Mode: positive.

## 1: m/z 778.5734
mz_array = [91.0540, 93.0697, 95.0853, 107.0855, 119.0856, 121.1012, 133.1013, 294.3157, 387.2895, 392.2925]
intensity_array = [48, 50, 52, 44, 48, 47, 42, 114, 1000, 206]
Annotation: Composition C45H81NO7P+; not identified further. Confidence 1.00. Retention 3541 s.
Peak formulas, by exact mass: 392.2925 C20H43NO4P+; 387.2895 C25H39O3+; 294.3157 C20H40N+; 133.1013 C10H13+; 121.1012 C9H13+; 119.0856 C9H11+; 107.0855 C8H11+; 95.0853 C7H11+; 93.0697 C7H9+; 91.0540 C7H7+

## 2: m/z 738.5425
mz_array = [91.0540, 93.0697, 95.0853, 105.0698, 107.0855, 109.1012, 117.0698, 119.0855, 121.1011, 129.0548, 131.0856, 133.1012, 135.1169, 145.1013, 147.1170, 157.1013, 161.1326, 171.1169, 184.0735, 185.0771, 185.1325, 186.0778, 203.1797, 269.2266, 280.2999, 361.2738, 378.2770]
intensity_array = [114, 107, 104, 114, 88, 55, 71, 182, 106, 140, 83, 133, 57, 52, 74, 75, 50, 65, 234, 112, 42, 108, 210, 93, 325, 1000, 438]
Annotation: Composition C42H77NO7P+; not identified further. Confidence 1.00. Retention 3429 s.
Peak formulas, by exact mass: 378.2770 C19H41NO4P+; 361.2738 C23H37O3+; 280.2999 C19H38N+; 269.2266 C20H29+; 203.1797 C15H23+; 185.1325 C14H17+; 184.0735 C5H15NO4P+; 171.1169 C13H15+; 161.1326 C12H17+; 157.1013 C12H13+; 147.1170 C11H15+; 145.1013 C11H13+; 135.1169 C10H15+; 133.1012 C10H13+; 131.0856 C10H11+; 129.0548 C6H9O3+; 121.1011 C9H13+; 119.0855 C9H11+; 117.0698 C9H9+; 109.1012 C8H13+; 107.0855 C8H11+; 105.0698 C8H9+; 95.0853 C7H11+; 93.0697 C7H9+; 91.0540 C7H7+

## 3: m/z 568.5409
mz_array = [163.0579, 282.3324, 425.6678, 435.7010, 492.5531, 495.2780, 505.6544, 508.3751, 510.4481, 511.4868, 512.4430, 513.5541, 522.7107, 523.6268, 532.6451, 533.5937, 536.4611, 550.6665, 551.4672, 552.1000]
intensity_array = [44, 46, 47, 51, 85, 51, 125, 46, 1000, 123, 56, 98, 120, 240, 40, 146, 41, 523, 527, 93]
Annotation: Unassigned. Retention 3129 s.

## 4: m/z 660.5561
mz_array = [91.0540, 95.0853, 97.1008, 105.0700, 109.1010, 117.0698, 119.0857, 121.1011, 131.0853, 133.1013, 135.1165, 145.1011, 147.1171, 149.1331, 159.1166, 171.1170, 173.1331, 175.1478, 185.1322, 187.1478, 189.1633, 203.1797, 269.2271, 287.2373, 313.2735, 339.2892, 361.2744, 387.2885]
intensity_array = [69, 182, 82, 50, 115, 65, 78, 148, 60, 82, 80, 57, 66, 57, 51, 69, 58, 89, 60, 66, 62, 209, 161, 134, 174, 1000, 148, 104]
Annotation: Ion formula probably C41H74NO5+. Retention 3550 s.
Peak formulas, by exact mass: 387.2885 C25H39O3+; 361.2744 C23H37O3+; 339.2892 C21H39O3+; 313.2735 C19H37O3+; 287.2373 C20H31O+; 269.2271 C20H29+; 203.1797 C15H23+; 189.1633 C14H21+; 187.1478 C14H19+; 185.1322 C14H17+; 175.1478 C13H19+; 173.1331 C13H17+; 171.1170 C13H15+; 159.1166 C12H15+; 149.1331 C11H17+; 147.1171 C11H15+; 145.1011 C11H13+; 135.1165 C10H15+; 133.1013 C10H13+; 131.0853 C10H11+; 121.1011 C9H13+; 119.0857 C9H11+; 117.0698 C9H9+; 109.1010 C8H13+; 105.0700 C8H9+; 97.1008 C7H13+; 95.0853 C7H11+; 91.0540 C7H7+

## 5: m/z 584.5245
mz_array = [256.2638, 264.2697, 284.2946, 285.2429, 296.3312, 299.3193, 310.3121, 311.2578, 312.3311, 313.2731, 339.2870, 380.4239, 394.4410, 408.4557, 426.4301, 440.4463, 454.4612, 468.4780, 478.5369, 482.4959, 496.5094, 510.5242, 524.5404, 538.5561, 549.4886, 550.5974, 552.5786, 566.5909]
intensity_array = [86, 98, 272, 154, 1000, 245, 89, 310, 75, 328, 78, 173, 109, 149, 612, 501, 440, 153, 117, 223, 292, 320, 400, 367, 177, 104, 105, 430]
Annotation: Composition C35H70NO5+; not identified further. Class: Glycerolipids. Confidence 0.99. Retention 3507 s.
Peak formulas, by exact mass: 549.4886 C35H65O4+ loss of H2O + NH3; 510.5242 C33H68NO2+ loss of C2H2O3; 496.5094 C32H66NO2+ loss of C3H4O3; 468.4780 C30H62NO2+; 454.4612 C29H60NO2+; 440.4463 C28H58NO2+; 426.4301 C27H56NO2+; 408.4557 C28H58N+; 394.4410 C27H56N+; 380.4239 C26H54N+; 313.2731 C19H37O3+; 311.2578 C19H35O3+; 296.3312 C20H42N+; 285.2429 C17H33O3+; 284.2946 C18H38NO+; 264.2697 C18H34N+; 256.2638 C16H34NO+

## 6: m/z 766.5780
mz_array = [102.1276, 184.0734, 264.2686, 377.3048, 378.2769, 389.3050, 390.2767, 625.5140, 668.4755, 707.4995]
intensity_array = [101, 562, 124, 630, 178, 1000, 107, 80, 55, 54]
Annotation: Composition C44H81NO7P+; not identified further. Class: Glycerophospholipids. Confidence 0.99. Retention 3532 s.
Peak formulas, by exact mass: 707.4995 C41H72O7P+ loss of C3H9N; 625.5140 C34H74O7P+; 390.2767 C20H41NO4P+; 389.3050 C25H41O3+; 378.2769 C19H41NO4P+; 377.3048 C24H41O3+; 264.2686 C18H34N+; 184.0734 C5H15NO4P+; 102.1276 C6H16N+

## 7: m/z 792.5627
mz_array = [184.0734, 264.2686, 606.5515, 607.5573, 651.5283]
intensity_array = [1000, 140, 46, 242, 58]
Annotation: Not annotated. Retention 3249 s.

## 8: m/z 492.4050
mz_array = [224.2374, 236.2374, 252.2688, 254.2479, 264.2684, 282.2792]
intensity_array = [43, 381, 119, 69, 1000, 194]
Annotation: Ion formula probably C30H54NO4+. Confidence 0.57. Retention 3121 s.
Peak formulas, by exact mass: 282.2792 C18H36NO+; 264.2684 C18H34N+; 254.2479 C16H32NO+; 252.2688 C17H34N+; 236.2374 C16H30N+; 224.2374 C15H30N+

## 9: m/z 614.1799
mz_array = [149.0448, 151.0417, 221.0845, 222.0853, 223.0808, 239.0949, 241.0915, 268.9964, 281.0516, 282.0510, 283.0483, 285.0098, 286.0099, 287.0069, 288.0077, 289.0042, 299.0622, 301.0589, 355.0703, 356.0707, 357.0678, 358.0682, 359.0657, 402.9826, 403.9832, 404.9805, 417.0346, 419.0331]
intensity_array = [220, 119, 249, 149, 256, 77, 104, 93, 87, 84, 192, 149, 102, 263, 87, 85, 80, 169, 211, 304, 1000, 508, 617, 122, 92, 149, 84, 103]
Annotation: No confident match or formula. Retention 3511 s.

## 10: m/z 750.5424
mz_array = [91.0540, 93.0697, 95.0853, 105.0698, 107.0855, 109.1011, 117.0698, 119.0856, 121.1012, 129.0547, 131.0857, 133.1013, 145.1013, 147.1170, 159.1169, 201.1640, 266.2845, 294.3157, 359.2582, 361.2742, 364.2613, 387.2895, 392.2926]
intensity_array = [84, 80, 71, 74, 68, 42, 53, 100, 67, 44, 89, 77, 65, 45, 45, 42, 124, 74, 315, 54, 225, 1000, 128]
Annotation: Composition C43H77NO7P+; not identified further. Class: Glycerophospholipids. Confidence 1.00. Retention 3418 s.
Peak formulas, by exact mass: 392.2926 C20H43NO4P+; 387.2895 C25H39O3+; 364.2613 C18H39NO4P+; 361.2742 C23H37O3+; 359.2582 C23H35O3+; 294.3157 C20H40N+; 266.2845 C18H36N+; 201.1640 C15H21+; 159.1169 C12H15+; 147.1170 C11H15+; 145.1013 C11H13+; 133.1013 C10H13+; 131.0857 C10H11+; 129.0547 C6H9O3+; 121.1012 C9H13+; 119.0856 C9H11+; 117.0698 C9H9+; 109.1011 C8H13+; 107.0855 C8H11+; 105.0698 C8H9+; 95.0853 C7H11+; 93.0697 C7H9+; 91.0540 C7H7+

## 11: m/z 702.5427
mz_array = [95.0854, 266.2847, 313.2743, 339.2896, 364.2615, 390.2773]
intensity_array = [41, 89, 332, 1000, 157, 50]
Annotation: Composition C39H77NO7P+; not identified further. Confidence 0.99. Retention 3485 s.
Peak formulas, by exact mass: 390.2773 C20H41NO4P+; 364.2615 C18H39NO4P+; 339.2896 C21H39O3+; 313.2743 C19H37O3+; 266.2847 C18H36N+; 95.0854 C7H11+

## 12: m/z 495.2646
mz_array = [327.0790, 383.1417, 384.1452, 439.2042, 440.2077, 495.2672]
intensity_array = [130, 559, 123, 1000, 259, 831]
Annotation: Composition C30H40O4P+; not identified further. Confidence 1.00. Retention 3521 s.
Peak formulas, by exact mass: 495.2672 C30H40O4P+ (precursor); 439.2042 C26H32O4P+ loss of C4H8; 383.1417 C22H24O4P+; 327.0790 C18H16O4P+

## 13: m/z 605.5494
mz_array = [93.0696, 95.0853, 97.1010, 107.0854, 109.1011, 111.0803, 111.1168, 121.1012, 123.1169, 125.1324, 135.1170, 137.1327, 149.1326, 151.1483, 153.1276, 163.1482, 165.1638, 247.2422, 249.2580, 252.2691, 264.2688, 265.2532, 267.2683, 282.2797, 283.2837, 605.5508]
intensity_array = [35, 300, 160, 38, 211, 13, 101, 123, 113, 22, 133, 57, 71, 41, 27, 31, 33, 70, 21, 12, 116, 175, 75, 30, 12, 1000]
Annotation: Composition C39H73O4+; not identified further. Class: Glycerolipids. Confidence 1.00. Retention 3243 s.
Peak formulas, by exact mass: 605.5508 C39H73O4+ (precursor); 267.2683 C18H35O+; 265.2532 C18H33O+; 249.2580 C18H33+; 247.2422 C18H31+; 165.1638 C12H21+; 163.1482 C12H19+; 153.1276 C10H17O+; 151.1483 C11H19+; 149.1326 C11H17+; 137.1327 C10H17+; 135.1170 C10H15+; 125.1324 C9H17+; 123.1169 C9H15+; 121.1012 C9H13+; 111.1168 C8H15+; 111.0803 C7H11O+; 109.1011 C8H13+; 107.0854 C8H11+; 97.1010 C7H13+; 95.0853 C7H11+; 93.0696 C7H9+

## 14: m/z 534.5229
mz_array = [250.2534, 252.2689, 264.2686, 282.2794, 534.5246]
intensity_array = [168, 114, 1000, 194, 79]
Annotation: Cer 18:1;O2/17:0, C35H69NO3, [M+H-H2O]+; ceramide by its class-specific fragments. Double-bond positions are not determined. Retention 3441 s.
Peak formulas, by exact mass: 534.5246 C35H68NO2+ (precursor); 282.2794 C18H36NO+; 264.2686 C18H34N+; 252.2689 C17H34N+; 250.2534 C17H32N+

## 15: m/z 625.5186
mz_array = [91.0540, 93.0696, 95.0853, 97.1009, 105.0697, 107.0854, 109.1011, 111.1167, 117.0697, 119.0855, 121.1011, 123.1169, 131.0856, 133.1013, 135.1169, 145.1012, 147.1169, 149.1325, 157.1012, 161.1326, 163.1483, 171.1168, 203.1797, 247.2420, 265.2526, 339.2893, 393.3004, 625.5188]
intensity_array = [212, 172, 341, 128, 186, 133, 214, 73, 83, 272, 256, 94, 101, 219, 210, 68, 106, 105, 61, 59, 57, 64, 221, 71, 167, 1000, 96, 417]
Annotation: Likely formula C41H70O5 ([M+H-H2O]+, ion C41H69O4+). Class: Glycerolipids. Confidence 0.98. Retention 3254 s.
Peak formulas, by exact mass: 625.5188 C41H69O4+ (precursor); 393.3004 C24H41O4+; 339.2893 C21H39O3+; 265.2526 C18H33O+; 247.2420 C18H31+; 203.1797 C15H23+; 171.1168 C13H15+; 163.1483 C12H19+; 161.1326 C12H17+; 157.1012 C12H13+; 149.1325 C11H17+; 147.1169 C11H15+; 145.1012 C11H13+; 135.1169 C10H15+; 133.1013 C10H13+; 131.0856 C10H11+; 123.1169 C9H15+; 121.1011 C9H13+; 119.0855 C9H11+; 117.0697 C9H9+; 111.1167 C8H15+; 109.1011 C8H13+; 107.0854 C8H11+; 105.0697 C8H9+; 97.1009 C7H13+; 95.0853 C7H11+; 93.0696 C7H9+; 91.0540 C7H7+

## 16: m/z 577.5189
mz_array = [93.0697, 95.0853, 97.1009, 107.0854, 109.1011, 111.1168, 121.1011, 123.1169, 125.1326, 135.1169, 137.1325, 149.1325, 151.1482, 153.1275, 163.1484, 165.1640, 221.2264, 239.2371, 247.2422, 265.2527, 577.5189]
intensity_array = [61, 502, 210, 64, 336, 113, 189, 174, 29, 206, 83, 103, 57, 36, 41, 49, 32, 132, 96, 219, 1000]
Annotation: Composition C37H69O4+; not identified further. Confidence 1.00. Retention 3385 s.
Peak formulas, by exact mass: 577.5189 C37H69O4+ (precursor); 265.2527 C18H33O+; 247.2422 C18H31+; 239.2371 C16H31O+; 221.2264 C16H29+; 165.1640 C12H21+; 163.1484 C12H19+; 153.1275 C10H17O+; 151.1482 C11H19+; 149.1325 C11H17+; 137.1325 C10H17+; 135.1169 C10H15+; 125.1326 C9H17+; 123.1169 C9H15+; 121.1011 C9H13+; 111.1168 C8H15+; 109.1011 C8H13+; 107.0854 C8H11+; 97.1009 C7H13+; 95.0853 C7H11+; 93.0697 C7H9+

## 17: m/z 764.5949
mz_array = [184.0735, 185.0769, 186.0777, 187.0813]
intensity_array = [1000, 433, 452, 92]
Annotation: Not annotated. Retention 3412 s.

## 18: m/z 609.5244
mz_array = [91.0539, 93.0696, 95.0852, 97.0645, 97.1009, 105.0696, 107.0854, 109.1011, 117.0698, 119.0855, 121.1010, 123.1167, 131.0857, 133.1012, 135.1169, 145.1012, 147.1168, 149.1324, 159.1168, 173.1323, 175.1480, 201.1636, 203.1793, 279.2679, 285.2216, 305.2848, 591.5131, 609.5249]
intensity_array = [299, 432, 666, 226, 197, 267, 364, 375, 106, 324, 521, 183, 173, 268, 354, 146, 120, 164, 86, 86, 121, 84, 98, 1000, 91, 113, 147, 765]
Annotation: Level 4: C41H68O3 | [M+H]+. Retention 3357 s.
Peak formulas, by exact mass: 609.5249 C41H69O3+ (precursor); 591.5131 C41H67O2+ loss of H2O; 305.2848 C21H37O+; 285.2216 C20H29O+; 279.2679 C19H35O+; 203.1793 C15H23+; 201.1636 C15H21+; 175.1480 C13H19+; 173.1323 C13H17+; 159.1168 C12H15+; 149.1324 C11H17+; 147.1168 C11H15+; 145.1012 C11H13+; 135.1169 C10H15+; 133.1012 C10H13+; 131.0857 C10H11+; 123.1167 C9H15+; 121.1010 C9H13+; 119.0855 C9H11+; 117.0698 C9H9+; 109.1011 C8H13+; 107.0854 C8H11+; 105.0696 C8H9+; 97.1009 C7H13+; 97.0645 C6H9O+; 95.0852 C7H11+; 93.0696 C7H9+; 91.0539 C7H7+

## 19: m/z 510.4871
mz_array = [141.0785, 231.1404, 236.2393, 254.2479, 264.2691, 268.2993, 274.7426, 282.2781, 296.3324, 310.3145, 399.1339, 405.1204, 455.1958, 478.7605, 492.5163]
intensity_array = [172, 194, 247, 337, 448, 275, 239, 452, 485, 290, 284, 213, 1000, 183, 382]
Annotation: Cer 18:1;O2/14:0, C32H63NO3, [M+H]+; ceramide by its class-specific fragments. Retention 3131 s.
Peak formulas, by exact mass: 296.3324 C20H42N+; 282.2781 C18H36NO+; 268.2993 C18H38N+; 264.2691 C18H34N+; 254.2479 C16H32NO+

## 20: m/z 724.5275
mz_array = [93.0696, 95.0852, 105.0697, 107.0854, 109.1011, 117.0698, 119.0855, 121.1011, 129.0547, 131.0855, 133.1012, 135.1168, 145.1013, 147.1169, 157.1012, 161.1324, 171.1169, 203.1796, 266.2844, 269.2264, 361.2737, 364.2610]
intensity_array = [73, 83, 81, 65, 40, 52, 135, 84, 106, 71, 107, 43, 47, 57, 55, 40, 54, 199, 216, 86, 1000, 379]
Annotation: Composition C41H75NO7P+; not identified further. Class: Glycerophospholipids. Confidence 1.00. Retention 3325 s.
Peak formulas, by exact mass: 364.2610 C18H39NO4P+; 361.2737 C23H37O3+; 269.2264 C20H29+; 266.2844 C18H36N+; 203.1796 C15H23+; 171.1169 C13H15+; 161.1324 C12H17+; 157.1012 C12H13+; 147.1169 C11H15+; 145.1013 C11H13+; 135.1168 C10H15+; 133.1012 C10H13+; 131.0855 C10H11+; 129.0547 C6H9O3+; 121.1011 C9H13+; 119.0855 C9H11+; 117.0698 C9H9+; 109.1011 C8H13+; 107.0854 C8H11+; 105.0697 C8H9+; 95.0852 C7H11+; 93.0696 C7H9+

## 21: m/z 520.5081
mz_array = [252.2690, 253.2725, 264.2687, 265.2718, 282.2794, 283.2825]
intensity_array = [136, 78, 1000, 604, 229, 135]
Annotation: Cer 18:1;O2/16:0, C34H67NO3, [M+H-H2O]+; ceramide by its class-specific fragments. Retention 3343 s.
Peak formulas, by exact mass: 282.2794 C18H36NO+; 264.2687 C18H34N+; 252.2690 C17H34N+

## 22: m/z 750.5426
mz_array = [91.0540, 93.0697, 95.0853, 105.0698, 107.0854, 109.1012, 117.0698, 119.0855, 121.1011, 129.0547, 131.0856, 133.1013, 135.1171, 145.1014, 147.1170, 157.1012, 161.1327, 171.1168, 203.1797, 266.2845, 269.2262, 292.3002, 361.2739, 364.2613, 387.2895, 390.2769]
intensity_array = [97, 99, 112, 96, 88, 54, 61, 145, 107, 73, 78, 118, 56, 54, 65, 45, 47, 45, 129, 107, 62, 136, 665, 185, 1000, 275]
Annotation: Composition C43H77NO7P+; not identified further. Class: Glycerophospholipids. Confidence 1.00. Retention 3354 s.
Peak formulas, by exact mass: 390.2769 C20H41NO4P+; 387.2895 C25H39O3+; 364.2613 C18H39NO4P+; 361.2739 C23H37O3+; 292.3002 C20H38N+; 269.2262 C20H29+; 266.2845 C18H36N+; 203.1797 C15H23+; 171.1168 C13H15+; 161.1327 C12H17+; 157.1012 C12H13+; 147.1170 C11H15+; 145.1014 C11H13+; 135.1171 C10H15+; 133.1013 C10H13+; 131.0856 C10H11+; 129.0547 C6H9O3+; 121.1011 C9H13+; 119.0855 C9H11+; 117.0698 C9H9+; 109.1012 C8H13+; 107.0854 C8H11+; 105.0698 C8H9+; 95.0853 C7H11+; 93.0697 C7H9+; 91.0540 C7H7+

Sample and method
Species: Homo sapiens
Mass spectrometer: LTQ Orbitrap Velos
Sample: method: lipidomics LC-MS/MS, positive mode, HSS T3, LTQ Orbitrap Velos; treatment: mock infection (no virus); material: primary lung fibroblasts; time: 48 h
Title: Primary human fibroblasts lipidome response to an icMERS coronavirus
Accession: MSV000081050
